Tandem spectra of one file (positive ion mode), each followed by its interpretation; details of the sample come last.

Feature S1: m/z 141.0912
81.0679: 20; 95.0367: 17; 95.0853: 23 "C7H11+ (CH2O2 lost)"
96.0782: 16; 97.0648: 35 "C6H9O+ (C2H4O lost)"; 111.0871: 21
113.0837: 16; 113.0975: 15 "C7H13O+ (CO lost)"; 123.0815: 58 "C8H11O+ (H2O lost)"
125.0579: 16 "C7H9O2+ (CH4 lost)"; 131.0452: 34; 141.0911: 100 "C8H13O2+ precursor"
Annotation: Ion C8H13O2+, likely [M+H]+ of C8H12O2; structure open. Confidence 0.95. RT 100 s.
Chance of each structure for C8H12O2 [M+H]+: Dimedone, CC1(C)CC(=O)CC(=O)C1: 0.34; 4-propylcyclopentane-1,3-dione, CCCC1CC(=O)CC1=O: 0.11; 3-hydroxy-5-methylcyclohex-2-ene-1-carbaldehyde, CC1CC(O)=CC(C=O)C1: 0.05; none of these: 0.50

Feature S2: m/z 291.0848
85.0203: 7; 111.0388: 9; 123.0437: 53 "C7H7O2+"
123.0793: 11 "C8H11O+"; 124.0494: 15; 127.0164: 6
134.0187: 9; 137.0582: 9 "C8H9O2+"; 139.0048: 15
139.0392: 100 "C7H7O3+"; 139.0716: 13; 140.0408: 15
143.0512: 7; 147.0435: 13 "C9H7O2+"; 151.0365: 11
152.0219: 7; 161.0569: 17; 165.0544: 27 "C9H9O3+"
169.0582: 8; 169.9890: 8; 174.0190: 9
177.0479: 6; 179.0682: 23; 181.0493: 9 "C9H9O4+"
207.0607: 11; 227.0683: 9 "C14H11O3+ (CH2O2 + H2O lost)"; 228.0266: 8
231.0105: 7; 231.0529: 7; 245.0814: 8 "C14H13O4+ (CH2O2 lost)"
246.0426: 8; 249.0767: 10 "C13H13O5+ (C2H2O lost)"; 255.0704: 12
255.1786: 8; 273.0722: 12; 291.0882: 93 "C15H15O6+ precursor"
Annotation: The ion is C15H15O6+. Confidence 0.98. RT 123 s.
Chance of each structure for C15H14O6 [M+H]+: 2-(2,3-dihydroxyphenyl)-3,4-dihydro-2H-chromene-3,5,7-triol, Oc1cc(O)c2c(c1)OC(c1cccc(O)c1O)C(O)C2: 0.07; epicatechin, Oc1cc(O)c2c(c1)OC(c1ccc(O)c(O)c1)C(O)C2: 0.07; none of these: 0.86

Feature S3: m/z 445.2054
111.0444: 6 "C6H7O2+"; 123.0805: 2 "C8H11O+"; 159.0771: 3
159.1124: 2; 175.0752: 4 "C11H11O2+"; 183.1177: 3 "C14H15+"
187.1110: 2 "C13H15O+"; 193.0871: 6 "C11H13O3+"; 199.1105: 2 "C14H15O+"
201.1270: 3 "C14H17O+"; 211.1125: 2 "C15H15O+"; 217.1210: 2 "C14H17O2+"
229.1214: 3 "C15H17O2+"; 235.1328: 3; 247.1321: 15 "C15H19O3+"
248.1347: 4; 265.0899: 2; 265.1437: 100 "C15H21O4+"
266.1468: 20; 267.1516: 3; 283.1545: 3
Annotation: C21H32O10, [M+H]+: CC(C=CC1(O)C2(C)COC1(C)CC(OC1OC(CO)C(O)C(O)C1O)C2)=CC(=O)O or an isomer (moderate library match). (Lipids and lipid-like molecules > Prenol lipids). RT 152 s.

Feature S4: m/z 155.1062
79.0544: 10 "C6H7+ (C3H8O2 lost)"; 81.0303: 9; 83.0722: 12
91.0510: 9; 93.0705: 23 "C7H9+ (C2H6O2 lost)"; 95.0542: 10
95.0855: 64 "C7H11+ (C2H4O2 lost)"; 99.0464: 7; 99.0787: 7 "C6H11O+ (C3H4O lost)"
101.0602: 13 "C5H9O2+ (C4H6 lost)"; 103.0257: 10; 109.1030: 51 "C8H13+ (CH2O2 lost)"
110.0589: 12; 110.1099: 8; 113.0582: 11 "C6H9O2+ (C3H6 lost)"
113.9621: 10; 118.9955: 6; 119.0867: 21 "C9H11+ (2 H2O lost)"
127.1016: 8; 133.0521: 8; 134.0140: 14
136.9509: 8; 137.0973: 45 "C9H13O+ (H2O lost)"; 137.1211: 9
142.0335: 10; 145.0613: 10; 147.9901: 10
155.1073: 100 "C9H15O2+ precursor"
Annotation: The ion is C9H15O2+. Likely class: Lactones. Confidence 1.00. RT 224 s.
Chance of each structure for C9H14O2 [M+H]+: Octahydrocoumarin, trans-(-)-, O=C1CCC2CCCCC2O1: 0.33; 6-but-3-enyloxan-2-one, C=CCCC1CCCC(=O)O1: 0.08; 5-[(Z)-pent-2-enyl]oxolan-2-one, CCC=CCC1CCC(=O)O1: 0.04; none of these: 0.55

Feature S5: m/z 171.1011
79.0527: 5 "C6H7+ (C3H8O3 lost)"; 81.0698: 5 "C6H9+ (C3H6O3 lost)"; 93.0686: 8 "C7H9+ (C2H6O3 lost)"
94.0724: 8; 99.0068: 7 "C4H3O3+ (C5H12 lost)"; 99.0453: 21 "C5H7O2+ (C4H8O lost)"
100.0499: 6; 101.0246: 22 "C4H5O3+ (C5H10 lost)"; 107.0857: 24 "C8H11+ (CH2O2 + H2O lost)"
108.0852: 7; 109.1021: 17 "C8H13+ (CH2O3 lost)"; 111.0420: 14
112.0400: 3; 113.9389: 6; 115.0312: 7
125.0947: 31 "C8H13O+ (CH2O2 lost)"; 135.0766: 5; 153.0900: 5 "C9H13O2+ (H2O lost)"
153.1339: 3; 171.1012: 100 "C9H15O3+ precursor"
Annotation: The ion is C9H15O3+. Confidence 1.00. RT 243 s.

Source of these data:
Mass spectrometer: maXis
Study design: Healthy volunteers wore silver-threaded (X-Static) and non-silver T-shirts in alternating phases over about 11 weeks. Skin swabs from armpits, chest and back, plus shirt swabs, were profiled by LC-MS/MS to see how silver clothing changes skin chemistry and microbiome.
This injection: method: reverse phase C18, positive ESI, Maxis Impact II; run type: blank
Project: Lululemon clothes study
Accession: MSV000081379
